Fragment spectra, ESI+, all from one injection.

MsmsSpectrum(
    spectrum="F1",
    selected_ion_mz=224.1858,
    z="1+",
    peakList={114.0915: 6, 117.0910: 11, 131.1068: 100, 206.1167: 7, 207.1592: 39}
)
C10H26NO4+; most likely C10H22O4 as [M+NH4]+. No structure assigned. Likely class: Organooxygen compounds. RT = 4.8 min.
Annotated peaks: m/z 117.0910 C6H13O2+ (loss of C4H13NO2); m/z 131.1068 C7H15O2+ (loss of C3H11NO2); m/z 207.1592 C10H23O4+ (loss of NH3)
Chance of each structure for C10H22O4 [M+NH4]+: COCC(C)OCC(C)OCC(C)O (0.08); 3-[3-(3-methoxypropoxy)propoxy]propan-1-ol, COCCCOCCCOCCCO (0.07); 1-[1-(2-methoxypropoxy)propan-2-yloxy]propan-2-ol, COC(C)COCC(C)OCC(C)O (0.07); 1-[2-(2-methoxypropoxy)propoxy]propan-2-ol, COC(C)COC(C)COCC(C)O (0.03); other (0.75)

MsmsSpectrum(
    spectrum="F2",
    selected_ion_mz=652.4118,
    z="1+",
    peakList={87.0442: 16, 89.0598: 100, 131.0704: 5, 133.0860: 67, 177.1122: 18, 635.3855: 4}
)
Tentative: HO-PEG14-OH (C28H58O15, [M+NH4]+), OCCOCCOCCOCCOCCOCCOCCOCCOCCOCCOCCOCCOCCOCCO, or a close isomer. RT = 4.8 min.
Annotated peaks: m/z 87.0442 C4H7O2+; m/z 89.0598 C4H9O2+; m/z 131.0704 C6H11O3+; m/z 133.0860 C6H13O3+; m/z 177.1122 C8H17O4+; m/z 635.3855 C28H59O15+ (loss of NH3)

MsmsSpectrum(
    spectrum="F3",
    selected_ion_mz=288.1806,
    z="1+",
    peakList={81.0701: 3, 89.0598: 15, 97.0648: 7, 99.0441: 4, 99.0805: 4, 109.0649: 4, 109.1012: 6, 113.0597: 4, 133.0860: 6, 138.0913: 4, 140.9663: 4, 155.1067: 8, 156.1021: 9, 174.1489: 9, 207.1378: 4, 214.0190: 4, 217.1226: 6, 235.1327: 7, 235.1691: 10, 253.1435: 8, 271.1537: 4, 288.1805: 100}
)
The ion is C14H26NO5+. RT = 4.8 min.
Annotated peaks: m/z 81.0701 C6H9+; m/z 89.0598 C4H9O2+ (loss of C10H17NO3); m/z 97.0648 C6H9O+ (loss of C8H17NO4); m/z 99.0441 C5H7O2+ (loss of C9H19NO3); m/z 99.0805 C6H11O+ (loss of C8H15NO4); m/z 109.0649 C7H9O+ (loss of C7H17NO4); m/z 109.1012 C8H13+ (loss of C6H13NO5); m/z 113.0597 C6H9O2+ (loss of C8H17NO3); m/z 133.0860 C6H13O3+ (loss of C8H13NO2); m/z 155.1067 C9H15O2+ (loss of C5H11NO3); m/z 156.1021 C8H14NO2+ (loss of C6H12O3); m/z 174.1489 C9H20NO2+ (loss of C5H6O3); m/z 207.1378 C13H19O2+ (loss of CH7NO3); m/z 217.1226 C14H17O2+ (loss of H9NO3); m/z 235.1327 C14H19O3+ (loss of 2 H2O + NH3); m/z 253.1435 C14H21O4+ (loss of H2O + NH3); m/z 271.1537 C14H23O5+ (loss of NH3); m/z 288.1805 C14H26NO5+ precursor

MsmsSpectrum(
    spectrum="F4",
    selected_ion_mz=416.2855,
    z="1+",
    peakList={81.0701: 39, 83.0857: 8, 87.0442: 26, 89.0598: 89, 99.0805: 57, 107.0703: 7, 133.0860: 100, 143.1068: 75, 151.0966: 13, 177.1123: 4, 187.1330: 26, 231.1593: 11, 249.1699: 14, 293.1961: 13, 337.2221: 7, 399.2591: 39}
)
C18H42NO9+; most likely C18H38O9 as [M+NH4]+. No structure assigned. Likely class: Organooxygen compounds. RT = 4.8 min.
Annotated peaks: m/z 81.0701 C6H9+; m/z 83.0857 C6H11+; m/z 87.0442 C4H7O2+; m/z 89.0598 C4H9O2+; m/z 99.0805 C6H11O+; m/z 107.0703 C4H11O3+; m/z 133.0860 C6H13O3+; m/z 143.1068 C8H15O2+; m/z 151.0966 C6H15O4+; m/z 177.1123 C8H17O4+; m/z 187.1330 C10H19O3+; m/z 337.2221 C16H33O7+ (loss of C2H9NO2); m/z 399.2591 C18H39O9+ (loss of NH3)

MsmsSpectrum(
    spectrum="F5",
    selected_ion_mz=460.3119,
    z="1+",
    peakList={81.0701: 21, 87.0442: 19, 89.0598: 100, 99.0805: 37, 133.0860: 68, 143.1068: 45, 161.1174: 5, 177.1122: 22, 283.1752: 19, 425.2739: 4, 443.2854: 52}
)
C20H46NO10+; most likely C20H42O10 as [M+NH4]+. No structure assigned. RT = 4.8 min.
Annotated peaks: m/z 81.0701 C6H9+; m/z 87.0442 C4H7O2+; m/z 89.0598 C4H9O2+; m/z 99.0805 C6H11O+; m/z 133.0860 C6H13O3+; m/z 143.1068 C8H15O2+; m/z 161.1174 C8H17O3+; m/z 177.1122 C8H17O4+; m/z 283.1752 C12H27O7+ (loss of C8H19NO3); m/z 425.2739 C20H41O9+ (loss of H2O + NH3); m/z 443.2854 C20H43O10+ (loss of NH3)

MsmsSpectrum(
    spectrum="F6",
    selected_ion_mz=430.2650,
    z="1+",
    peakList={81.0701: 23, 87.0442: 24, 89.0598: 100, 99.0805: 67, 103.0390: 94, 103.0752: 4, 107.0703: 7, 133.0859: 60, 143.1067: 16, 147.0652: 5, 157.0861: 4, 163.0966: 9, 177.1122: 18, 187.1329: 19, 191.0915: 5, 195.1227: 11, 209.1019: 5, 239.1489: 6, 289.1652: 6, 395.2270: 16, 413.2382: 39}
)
C18H40NO10+; most likely C18H36O10 as [M+NH4]+. No structure assigned. RT = 4.8 min.
Annotated peaks: m/z 81.0701 C6H9+; m/z 87.0442 C4H7O2+; m/z 89.0598 C4H9O2+; m/z 99.0805 C6H11O+; m/z 103.0390 C4H7O3+; m/z 103.0752 C5H11O2+; m/z 107.0703 C4H11O3+; m/z 133.0859 C6H13O3+; m/z 143.1067 C8H15O2+; m/z 147.0652 C6H11O4+; m/z 157.0861 C8H13O3+; m/z 163.0966 C7H15O4+; m/z 177.1122 C8H17O4+; m/z 187.1329 C10H19O3+; m/z 191.0915 C8H15O5+; m/z 195.1227 C8H19O5+; m/z 209.1019 C8H17O6+; m/z 239.1489 C10H23O6+ (loss of C8H17NO4); m/z 395.2270 C18H35O9+ (loss of H2O + NH3); m/z 413.2382 C18H37O10+ (loss of NH3)

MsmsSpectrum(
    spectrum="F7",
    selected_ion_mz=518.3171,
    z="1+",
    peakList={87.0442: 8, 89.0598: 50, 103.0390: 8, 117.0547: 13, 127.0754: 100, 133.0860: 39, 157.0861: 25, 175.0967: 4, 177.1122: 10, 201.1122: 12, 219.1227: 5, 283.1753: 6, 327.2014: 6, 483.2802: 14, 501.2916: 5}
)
C22H48NO12+; most likely C22H44O12 as [M+NH4]+. No structure assigned. RT = 4.8 min.
Annotated peaks: m/z 87.0442 C4H7O2+; m/z 89.0598 C4H9O2+; m/z 103.0390 C4H7O3+; m/z 117.0547 C5H9O3+; m/z 127.0754 C7H11O2+; m/z 133.0860 C6H13O3+; m/z 157.0861 C8H13O3+; m/z 175.0967 C8H15O4+; m/z 177.1122 C8H17O4+; m/z 201.1122 C10H17O4+; m/z 219.1227 C10H19O5+; m/z 283.1753 C12H27O7+; m/z 327.2014 C14H31O8+ (loss of C8H17NO4); m/z 483.2802 C22H43O11+ (loss of H2O + NH3); m/z 501.2916 C22H45O12+ (loss of NH3)

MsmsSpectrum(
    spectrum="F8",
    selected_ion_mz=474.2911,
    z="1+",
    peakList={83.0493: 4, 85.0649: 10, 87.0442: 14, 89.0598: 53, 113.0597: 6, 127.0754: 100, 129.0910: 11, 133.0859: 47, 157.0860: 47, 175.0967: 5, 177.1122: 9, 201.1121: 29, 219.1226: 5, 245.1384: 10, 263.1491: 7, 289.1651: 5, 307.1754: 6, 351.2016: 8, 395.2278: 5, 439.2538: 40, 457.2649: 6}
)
C20H44NO11+; most likely C20H40O11 as [M+NH4]+. No structure assigned. RT = 4.9 min.
Annotated peaks: m/z 83.0493 C5H7O+; m/z 85.0649 C5H9O+; m/z 87.0442 C4H7O2+; m/z 89.0598 C4H9O2+; m/z 113.0597 C6H9O2+; m/z 127.0754 C7H11O2+; m/z 129.0910 C7H13O2+; m/z 133.0859 C6H13O3+; m/z 157.0860 C8H13O3+; m/z 175.0967 C8H15O4+; m/z 177.1122 C8H17O4+; m/z 201.1121 C10H17O4+; m/z 219.1226 C10H19O5+; m/z 245.1384 C12H21O5+; m/z 395.2278 C18H35O9+ (loss of C2H9NO2); m/z 439.2538 C20H39O10+ (loss of H2O + NH3); m/z 457.2649 C20H41O11+ (loss of NH3)

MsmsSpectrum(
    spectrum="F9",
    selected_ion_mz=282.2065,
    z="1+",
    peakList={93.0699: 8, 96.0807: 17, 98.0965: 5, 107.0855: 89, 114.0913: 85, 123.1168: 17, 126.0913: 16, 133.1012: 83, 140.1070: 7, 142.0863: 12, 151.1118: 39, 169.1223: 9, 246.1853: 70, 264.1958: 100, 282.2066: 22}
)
The ion is C16H28NO3+. RT = 4.9 min.
Annotated peaks: m/z 93.0699 C7H9+ (loss of C9H19NO3); m/z 96.0807 C6H10N+ (loss of C10H18O3); m/z 98.0965 C6H12N+ (loss of C10H16O3); m/z 107.0855 C8H11+ (loss of C8H17NO3); m/z 114.0913 C6H12NO+ (loss of C10H16O2); m/z 123.1168 C9H15+ (loss of C7H13NO3); m/z 126.0913 C7H12NO+ (loss of C9H16O2); m/z 133.1012 C10H13+ (loss of C6H15NO3); m/z 140.1070 C8H14NO+ (loss of C8H14O2); m/z 142.0863 C7H12NO2+ (loss of C9H16O); m/z 151.1118 C10H15O+ (loss of C6H13NO2); m/z 169.1223 C10H17O2+ (loss of C6H11NO); m/z 246.1853 C16H24NO+ (loss of 2 H2O); m/z 264.1958 C16H26NO2+ (loss of H2O); m/z 282.2066 C16H28NO3+ precursor

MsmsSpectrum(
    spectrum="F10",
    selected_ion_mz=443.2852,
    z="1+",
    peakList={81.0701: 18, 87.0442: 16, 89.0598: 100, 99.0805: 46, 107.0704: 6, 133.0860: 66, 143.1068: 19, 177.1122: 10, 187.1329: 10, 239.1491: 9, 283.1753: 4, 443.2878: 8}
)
The ion is C20H43O10+. Likely class: Organooxygen compounds. Possibly an in-source product of F5. RT = 4.9 min.
Annotated peaks: m/z 81.0701 C6H9+; m/z 87.0442 C4H7O2+; m/z 89.0598 C4H9O2+; m/z 99.0805 C6H11O+; m/z 107.0704 C4H11O3+; m/z 133.0860 C6H13O3+; m/z 143.1068 C8H15O2+; m/z 177.1122 C8H17O4+; m/z 187.1329 C10H19O3+; m/z 239.1491 C10H23O6+; m/z 283.1753 C12H27O7+ (loss of C8H16O3); m/z 443.2878 C20H43O10+ precursor

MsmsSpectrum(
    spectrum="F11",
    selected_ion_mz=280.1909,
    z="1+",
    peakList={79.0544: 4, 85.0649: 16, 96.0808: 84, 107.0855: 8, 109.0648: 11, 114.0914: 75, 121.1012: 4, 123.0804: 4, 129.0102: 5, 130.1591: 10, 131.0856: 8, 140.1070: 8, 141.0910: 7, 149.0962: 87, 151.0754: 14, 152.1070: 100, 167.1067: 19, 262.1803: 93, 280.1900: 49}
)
The ion is C16H26NO3+. RT = 4.9 min.
Annotated peaks: m/z 79.0544 C6H7+; m/z 85.0649 C5H9O+ (loss of C11H17NO2); m/z 96.0808 C6H10N+ (loss of C10H16O3); m/z 107.0855 C8H11+ (loss of C8H15NO3); m/z 109.0648 C7H9O+ (loss of C9H17NO2); m/z 114.0914 C6H12NO+ (loss of C10H14O2); m/z 121.1012 C9H13+ (loss of C7H13NO3); m/z 123.0804 C8H11O+ (loss of C8H15NO2); m/z 130.1591 C8H20N+ (loss of C8H6O3); m/z 131.0856 C10H11+ (loss of C6H15NO3); m/z 140.1070 C8H14NO+ (loss of C8H12O2); m/z 141.0910 C8H13O2+ (loss of C8H13NO); m/z 149.0962 C10H13O+ (loss of C6H13NO2); m/z 151.0754 C9H11O2+ (loss of C7H15NO); m/z 152.1070 C9H14NO+ (loss of C7H12O2); m/z 167.1067 C10H15O2+ (loss of C6H11NO); m/z 262.1803 C16H24NO2+ (loss of H2O); m/z 280.1900 C16H26NO3+ precursor

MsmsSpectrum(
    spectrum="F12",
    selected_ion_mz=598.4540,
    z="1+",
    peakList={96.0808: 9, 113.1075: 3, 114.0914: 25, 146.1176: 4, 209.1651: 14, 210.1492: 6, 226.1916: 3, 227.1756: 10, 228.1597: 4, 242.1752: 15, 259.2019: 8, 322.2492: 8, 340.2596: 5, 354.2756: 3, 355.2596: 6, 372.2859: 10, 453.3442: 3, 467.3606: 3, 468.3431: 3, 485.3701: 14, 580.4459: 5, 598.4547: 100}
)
C31H60N5O6+; most likely C31H59N5O6 as [M+H]+. No structure assigned. RT = 4.9 min.
Annotated peaks: m/z 96.0808 C6H10N+; m/z 113.1075 C6H13N2+; m/z 114.0914 C6H12NO+; m/z 146.1176 C7H16NO2+; m/z 209.1651 C12H21N2O+; m/z 210.1492 C12H20NO2+; m/z 226.1916 C12H24N3O+; m/z 227.1756 C12H23N2O2+; m/z 228.1597 C12H22NO3+; m/z 242.1752 C13H24NO3+; m/z 259.2019 C13H27N2O3+; m/z 322.2492 C18H32N3O2+; m/z 340.2596 C18H34N3O3+; m/z 354.2756 C19H36N3O3+; m/z 355.2596 C19H35N2O4+; m/z 372.2859 C19H38N3O4+; m/z 453.3442 C24H45N4O4+ (loss of C7H15NO2); m/z 468.3431 C25H46N3O5+ (loss of C6H14N2O); m/z 485.3701 C25H49N4O5+ (loss of C6H11NO); m/z 598.4547 C31H60N5O6+ precursor
Chance of each structure for C31H59N5O6 [M+H]+: COC(=O)CCCCCNC(=O)CCCCCNC(=O)CCCCCNC(=O)CCCCCNC(=O)CCCCCN (in silico) (0.18); other (0.82)

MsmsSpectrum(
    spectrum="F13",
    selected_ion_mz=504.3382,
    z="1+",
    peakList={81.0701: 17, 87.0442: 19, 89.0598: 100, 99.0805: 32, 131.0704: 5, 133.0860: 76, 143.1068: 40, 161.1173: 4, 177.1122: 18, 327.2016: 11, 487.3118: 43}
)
C22H50NO11+; most likely C22H46O11 as [M+NH4]+. No structure assigned. Likely class: Organooxygen compounds. RT = 5.0 min.
Annotated peaks: m/z 81.0701 C6H9+; m/z 87.0442 C4H7O2+; m/z 89.0598 C4H9O2+; m/z 99.0805 C6H11O+; m/z 131.0704 C6H11O3+; m/z 133.0860 C6H13O3+; m/z 143.1068 C8H15O2+; m/z 161.1173 C8H17O3+; m/z 177.1122 C8H17O4+; m/z 327.2016 C14H31O8+ (loss of C8H19NO3); m/z 487.3118 C22H47O11+ (loss of NH3)

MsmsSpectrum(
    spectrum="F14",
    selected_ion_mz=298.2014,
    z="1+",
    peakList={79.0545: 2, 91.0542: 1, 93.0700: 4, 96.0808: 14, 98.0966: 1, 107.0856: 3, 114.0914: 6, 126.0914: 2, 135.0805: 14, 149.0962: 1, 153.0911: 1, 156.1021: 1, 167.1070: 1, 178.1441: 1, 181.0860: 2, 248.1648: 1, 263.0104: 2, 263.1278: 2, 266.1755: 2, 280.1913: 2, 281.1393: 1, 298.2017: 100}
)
The ion is C16H28NO4+. RT = 5.0 min.
Annotated peaks: m/z 79.0545 C6H7+; m/z 91.0542 C7H7+; m/z 93.0700 C7H9+; m/z 96.0808 C6H10N+; m/z 98.0966 C6H12N+; m/z 107.0856 C8H11+ (loss of C8H17NO4); m/z 114.0914 C6H12NO+ (loss of C10H16O3); m/z 126.0914 C7H12NO+ (loss of C9H16O3); m/z 135.0805 C9H11O+ (loss of C7H17NO3); m/z 149.0962 C10H13O+ (loss of C6H15NO3); m/z 153.0911 C9H13O2+ (loss of C7H15NO2); m/z 156.1021 C8H14NO2+ (loss of C8H14O2); m/z 167.1070 C10H15O2+ (loss of C6H13NO2); m/z 178.1441 C8H20NO3+ (loss of C8H8O); m/z 181.0860 C10H13O3+ (loss of C6H15NO); m/z 248.1648 C15H22NO2+ (loss of CH6O2); m/z 266.1755 C15H24NO3+ (loss of CH4O); m/z 280.1913 C16H26NO3+ (loss of H2O); m/z 298.2017 C16H28NO4+ precursor

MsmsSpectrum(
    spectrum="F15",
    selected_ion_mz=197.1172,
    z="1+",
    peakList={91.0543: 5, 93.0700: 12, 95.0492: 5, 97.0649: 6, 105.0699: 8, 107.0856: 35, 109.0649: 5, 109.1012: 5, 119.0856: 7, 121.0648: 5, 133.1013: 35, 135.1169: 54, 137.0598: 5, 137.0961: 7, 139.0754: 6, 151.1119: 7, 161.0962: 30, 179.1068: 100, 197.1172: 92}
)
C11H16O3, seen as [M+H]+. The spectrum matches Loliolide, CC1(C)CC(O)CC2(C)OC(=O)C=C12 (MSI level 2). RT = 5.0 min.
Annotated peaks: m/z 91.0543 C7H7+ (loss of C4H10O3); m/z 93.0700 C7H9+ (loss of C4H8O3); m/z 95.0492 C6H7O+ (loss of C5H10O2); m/z 105.0699 C8H9+ (loss of C3H8O3); m/z 107.0856 C8H11+ (loss of C3H6O3); m/z 109.0649 C7H9O+ (loss of C4H8O2); m/z 109.1012 C8H13+ (loss of C3H4O3); m/z 119.0856 C9H11+ (loss of C2H6O3); m/z 121.0648 C8H9O+ (loss of C3H8O2); m/z 133.1013 C10H13+ (loss of CH2O2 + H2O); m/z 135.1169 C10H15+ (loss of CH2O3); m/z 137.0598 C8H9O2+ (loss of C3H8O); m/z 137.0961 C9H13O+ (loss of C2H4O2); m/z 151.1119 C10H15O+ (loss of CH2O2); m/z 161.0962 C11H13O+ (loss of 2 H2O); m/z 179.1068 C11H15O2+ (loss of H2O); m/z 197.1172 C11H17O3+ precursor

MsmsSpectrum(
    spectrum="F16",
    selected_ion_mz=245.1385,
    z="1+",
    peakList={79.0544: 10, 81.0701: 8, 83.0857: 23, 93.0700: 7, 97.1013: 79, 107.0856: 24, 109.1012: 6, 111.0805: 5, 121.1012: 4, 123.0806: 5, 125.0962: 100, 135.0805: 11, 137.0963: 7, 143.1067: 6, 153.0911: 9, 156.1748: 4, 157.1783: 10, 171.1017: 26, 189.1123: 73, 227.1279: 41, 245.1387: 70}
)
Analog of Diethyl 2-methyl-3-oxosuccinate (CCOC(=O)C(=O)C(C)C(=O)OCC); mass difference +42.0470, +C3H6. Formula C12H20O5, [M+H]+. The formula is firmer than the structure. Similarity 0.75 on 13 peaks. RT = 5.0 min.
Annotated peaks: m/z 79.0544 C6H7+ (loss of C6H14O5); m/z 81.0701 C6H9+ (loss of C6H12O5); m/z 83.0857 C6H11+ (loss of C6H10O5); m/z 93.0700 C7H9+ (loss of C5H12O5); m/z 97.1013 C7H13+ (loss of C5H8O5); m/z 107.0856 C8H11+ (loss of C4H10O5); m/z 109.1012 C8H13+ (loss of C4H8O5); m/z 111.0805 C7H11O+ (loss of C5H10O4); m/z 121.1012 C9H13+ (loss of C3H8O5); m/z 125.0962 C8H13O+ (loss of C4H8O4); m/z 135.0805 C9H11O+ (loss of C3H10O4); m/z 153.0911 C9H13O2+ (loss of C3H8O3); m/z 171.1017 C9H15O3+ (loss of C3H6O2); m/z 189.1123 C9H17O4+ (loss of C3H4O); m/z 245.1387 C12H21O5+ precursor

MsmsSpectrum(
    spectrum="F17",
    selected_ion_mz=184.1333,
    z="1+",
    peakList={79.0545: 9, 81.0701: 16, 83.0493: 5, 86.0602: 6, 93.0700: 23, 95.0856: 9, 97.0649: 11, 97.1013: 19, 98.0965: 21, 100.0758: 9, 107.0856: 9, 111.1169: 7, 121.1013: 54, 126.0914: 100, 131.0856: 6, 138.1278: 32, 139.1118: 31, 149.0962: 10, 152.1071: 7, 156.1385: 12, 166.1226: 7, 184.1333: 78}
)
The ion is C10H18NO2+. RT = 5.1 min.
Annotated peaks: m/z 79.0545 C6H7+ (loss of C4H11NO2); m/z 81.0701 C6H9+ (loss of C4H9NO2); m/z 83.0493 C5H7O+ (loss of C5H11NO); m/z 86.0602 C4H8NO+ (loss of C6H10O); m/z 93.0700 C7H9+ (loss of C3H9NO2); m/z 95.0856 C7H11+ (loss of C3H7NO2); m/z 97.0649 C6H9O+ (loss of C4H9NO); m/z 97.1013 C7H13+ (loss of C3H5NO2); m/z 98.0965 C6H12N+ (loss of C4H6O2); m/z 100.0758 C5H10NO+ (loss of C5H8O); m/z 107.0856 C8H11+ (loss of C2H7NO2); m/z 111.1169 C8H15+ (loss of C2H3NO2); m/z 121.1013 C9H13+ (loss of CH5NO2); m/z 126.0914 C7H12NO+ (loss of C3H6O); m/z 131.0856 C10H11+ (loss of 2 H2O + NH3); m/z 138.1278 C9H16N+ (loss of CH2O2); m/z 139.1118 C9H15O+ (loss of CH3NO); m/z 149.0962 C10H13O+ (loss of H2O + NH3); m/z 152.1071 C9H14NO+ (loss of CH4O); m/z 156.1385 C9H18NO+ (loss of CO); m/z 166.1226 C10H16NO+ (loss of H2O); m/z 184.1333 C10H18NO2+ precursor

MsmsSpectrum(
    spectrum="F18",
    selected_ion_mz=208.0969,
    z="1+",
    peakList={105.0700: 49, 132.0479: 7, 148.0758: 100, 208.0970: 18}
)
C11H14NO3+; most likely C11H13NO3 as [M+H]+. No structure assigned. RT = 5.1 min.
Annotated peaks: m/z 105.0700 C8H9+ (loss of C3H5NO3); m/z 148.0758 C9H10NO+ (loss of C2H4O2); m/z 208.0970 C11H14NO3+ precursor
Chance of each structure for C11H13NO3 [M+H]+: methyl 2-oxo-2-(2-phenylethylamino)acetate, COC(=O)C(=O)NCCc1ccccc1 (0.22); 3-oxo-3-(2-phenylethylamino)propanoic acid, O=C(O)CC(=O)NCCc1ccccc1 (in silico) (0.14); other (0.64)

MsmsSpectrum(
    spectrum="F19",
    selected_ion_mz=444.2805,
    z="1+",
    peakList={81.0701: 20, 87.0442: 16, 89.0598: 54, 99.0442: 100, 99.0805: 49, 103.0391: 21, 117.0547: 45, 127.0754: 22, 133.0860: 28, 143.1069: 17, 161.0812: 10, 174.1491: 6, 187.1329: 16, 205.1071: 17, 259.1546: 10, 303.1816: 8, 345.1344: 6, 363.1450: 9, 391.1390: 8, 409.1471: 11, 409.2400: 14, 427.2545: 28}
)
The ion is C19H42NO10+. RT = 5.1 min.
Annotated peaks: m/z 81.0701 C6H9+; m/z 87.0442 C4H7O2+; m/z 89.0598 C4H9O2+; m/z 99.0442 C5H7O2+; m/z 99.0805 C6H11O+; m/z 103.0391 C4H7O3+; m/z 117.0547 C5H9O3+; m/z 127.0754 C7H11O2+; m/z 133.0860 C6H13O3+; m/z 143.1069 C8H15O2+; m/z 161.0812 C7H13O4+; m/z 174.1491 C9H20NO2+; m/z 187.1329 C10H19O3+; m/z 205.1071 C9H17O5+; m/z 427.2545 C19H39O10+ (loss of NH3)

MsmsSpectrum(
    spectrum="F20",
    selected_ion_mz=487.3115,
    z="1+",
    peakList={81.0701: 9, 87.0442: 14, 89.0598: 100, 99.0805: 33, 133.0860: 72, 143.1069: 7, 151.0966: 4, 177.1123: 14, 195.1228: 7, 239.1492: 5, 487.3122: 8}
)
The ion is C22H47O11+. Likely class: Organooxygen compounds. RT = 5.1 min.
Annotated peaks: m/z 81.0701 C6H9+; m/z 87.0442 C4H7O2+; m/z 89.0598 C4H9O2+; m/z 99.0805 C6H11O+; m/z 133.0860 C6H13O3+; m/z 143.1069 C8H15O2+; m/z 151.0966 C6H15O4+; m/z 177.1123 C8H17O4+; m/z 195.1228 C8H19O5+; m/z 239.1492 C10H23O6+; m/z 487.3122 C22H47O11+ precursor

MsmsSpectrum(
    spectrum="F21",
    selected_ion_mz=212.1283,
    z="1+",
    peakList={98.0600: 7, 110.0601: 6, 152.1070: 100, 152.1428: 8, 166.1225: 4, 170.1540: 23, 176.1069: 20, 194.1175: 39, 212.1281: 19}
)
C11H18NO3+; most likely C11H17NO3 as [M+H]+. No structure assigned. RT = 5.1 min.
Annotated peaks: m/z 98.0600 C5H8NO+ (loss of C6H10O2); m/z 110.0601 C6H8NO+ (loss of C5H10O2); m/z 152.1070 C9H14NO+ (loss of C2H4O2); m/z 166.1225 C10H16NO+ (loss of CH2O2); m/z 176.1069 C11H14NO+ (loss of 2 H2O); m/z 194.1175 C11H16NO2+ (loss of H2O); m/z 212.1281 C11H18NO3+ precursor
Chance of each structure for C11H17NO3 [M+H]+: 6-(pent-4-ynoylamino)hexanoic acid, C#CCCC(=O)NCCCCCC(=O)O (0.35); other (0.65)

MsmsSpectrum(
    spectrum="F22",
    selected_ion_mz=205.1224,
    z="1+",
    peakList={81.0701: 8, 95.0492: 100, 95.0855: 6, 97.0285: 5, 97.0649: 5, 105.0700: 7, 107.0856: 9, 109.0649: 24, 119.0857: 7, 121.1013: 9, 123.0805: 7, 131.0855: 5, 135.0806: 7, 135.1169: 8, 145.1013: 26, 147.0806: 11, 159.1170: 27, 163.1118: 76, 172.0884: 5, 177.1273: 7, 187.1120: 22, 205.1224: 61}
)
The ion is C13H17O2+. RT = 5.1 min.
Annotated peaks: m/z 81.0701 C6H9+ (loss of C7H8O2); m/z 95.0492 C6H7O+ (loss of C7H10O); m/z 95.0855 C7H11+ (loss of C6H6O2); m/z 97.0285 C5H5O2+ (loss of C8H12); m/z 97.0649 C6H9O+ (loss of C7H8O); m/z 105.0700 C8H9+ (loss of C5H8O2); m/z 107.0856 C8H11+ (loss of C5H6O2); m/z 109.0649 C7H9O+ (loss of C6H8O); m/z 119.0857 C9H11+ (loss of C4H6O2); m/z 121.1013 C9H13+ (loss of C4H4O2); m/z 123.0805 C8H11O+ (loss of C5H6O); m/z 131.0855 C10H11+ (loss of C3H6O2); m/z 135.0806 C9H11O+ (loss of C4H6O); m/z 135.1169 C10H15+ (loss of C3H2O2); m/z 145.1013 C11H13+ (loss of C2H4O2); m/z 147.0806 C10H11O+ (loss of C3H6O); m/z 159.1170 C12H15+ (loss of CH2O2); m/z 163.1118 C11H15O+ (loss of C2H2O); m/z 177.1273 C12H17O+ (loss of CO); m/z 187.1120 C13H15O+ (loss of H2O); m/z 205.1224 C13H17O2+ precursor

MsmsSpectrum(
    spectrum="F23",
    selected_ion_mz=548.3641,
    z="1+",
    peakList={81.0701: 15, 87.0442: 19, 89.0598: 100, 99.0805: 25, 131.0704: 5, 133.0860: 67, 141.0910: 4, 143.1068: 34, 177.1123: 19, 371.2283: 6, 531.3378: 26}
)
C24H54NO12+; most likely C24H50O12 as [M+NH4]+. No structure assigned. Likely class: Organooxygen compounds. RT = 5.1 min.
Annotated peaks: m/z 81.0701 C6H9+; m/z 87.0442 C4H7O2+; m/z 89.0598 C4H9O2+; m/z 99.0805 C6H11O+; m/z 131.0704 C6H11O3+; m/z 133.0860 C6H13O3+; m/z 141.0910 C8H13O2+; m/z 143.1068 C8H15O2+; m/z 177.1123 C8H17O4+; m/z 371.2283 C16H35O9+ (loss of C8H19NO3); m/z 531.3378 C24H51O12+ (loss of NH3)

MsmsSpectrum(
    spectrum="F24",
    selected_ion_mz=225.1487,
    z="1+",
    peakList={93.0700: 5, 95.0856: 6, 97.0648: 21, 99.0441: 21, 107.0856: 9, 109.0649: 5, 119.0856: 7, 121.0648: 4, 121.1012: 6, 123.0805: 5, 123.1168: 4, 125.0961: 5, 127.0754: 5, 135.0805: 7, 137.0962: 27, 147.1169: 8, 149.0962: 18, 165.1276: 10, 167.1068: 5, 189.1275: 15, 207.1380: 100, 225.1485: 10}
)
The ion is C13H21O3+. RT = 5.2 min.
Annotated peaks: m/z 93.0700 C7H9+ (loss of C6H12O3); m/z 95.0856 C7H11+ (loss of C6H10O3); m/z 97.0648 C6H9O+ (loss of C7H12O2); m/z 99.0441 C5H7O2+ (loss of C8H14O); m/z 107.0856 C8H11+ (loss of C5H10O3); m/z 109.0649 C7H9O+ (loss of C6H12O2); m/z 119.0856 C9H11+ (loss of C4H10O3); m/z 121.0648 C8H9O+ (loss of C5H12O2); m/z 121.1012 C9H13+ (loss of C4H8O3); m/z 123.0805 C8H11O+ (loss of C5H10O2); m/z 123.1168 C9H15+ (loss of C4H6O3); m/z 125.0961 C8H13O+ (loss of C5H8O2); m/z 127.0754 C7H11O2+ (loss of C6H10O); m/z 135.0805 C9H11O+ (loss of C4H10O2); m/z 137.0962 C9H13O+ (loss of C4H8O2); m/z 147.1169 C11H15+ (loss of C2H6O3); m/z 149.0962 C10H13O+ (loss of C3H8O2); m/z 165.1276 C11H17O+ (loss of C2H4O2); m/z 167.1068 C10H15O2+ (loss of C3H6O); m/z 189.1275 C13H17O+ (loss of 2 H2O); m/z 207.1380 C13H19O2+ (loss of H2O); m/z 225.1485 C13H21O3+ precursor

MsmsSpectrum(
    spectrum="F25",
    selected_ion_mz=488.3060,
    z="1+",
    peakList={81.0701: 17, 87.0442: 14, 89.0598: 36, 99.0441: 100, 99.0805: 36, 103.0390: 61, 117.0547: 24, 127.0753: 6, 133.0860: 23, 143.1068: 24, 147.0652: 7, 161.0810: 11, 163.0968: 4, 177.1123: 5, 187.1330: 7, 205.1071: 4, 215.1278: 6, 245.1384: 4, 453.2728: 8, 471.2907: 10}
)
C21H46NO11+; most likely C21H42O11 as [M+NH4]+. No structure assigned. RT = 5.2 min.
Annotated peaks: m/z 81.0701 C6H9+; m/z 87.0442 C4H7O2+; m/z 89.0598 C4H9O2+; m/z 99.0441 C5H7O2+; m/z 99.0805 C6H11O+; m/z 103.0390 C4H7O3+; m/z 117.0547 C5H9O3+; m/z 127.0753 C7H11O2+; m/z 133.0860 C6H13O3+; m/z 143.1068 C8H15O2+; m/z 147.0652 C6H11O4+; m/z 161.0810 C7H13O4+; m/z 163.0968 C7H15O4+; m/z 177.1123 C8H17O4+; m/z 187.1330 C10H19O3+; m/z 205.1071 C9H17O5+; m/z 215.1278 C11H19O4+; m/z 245.1384 C12H21O5+

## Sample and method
Source given for the study: environmental samples
Instrument: Q Exactive
Study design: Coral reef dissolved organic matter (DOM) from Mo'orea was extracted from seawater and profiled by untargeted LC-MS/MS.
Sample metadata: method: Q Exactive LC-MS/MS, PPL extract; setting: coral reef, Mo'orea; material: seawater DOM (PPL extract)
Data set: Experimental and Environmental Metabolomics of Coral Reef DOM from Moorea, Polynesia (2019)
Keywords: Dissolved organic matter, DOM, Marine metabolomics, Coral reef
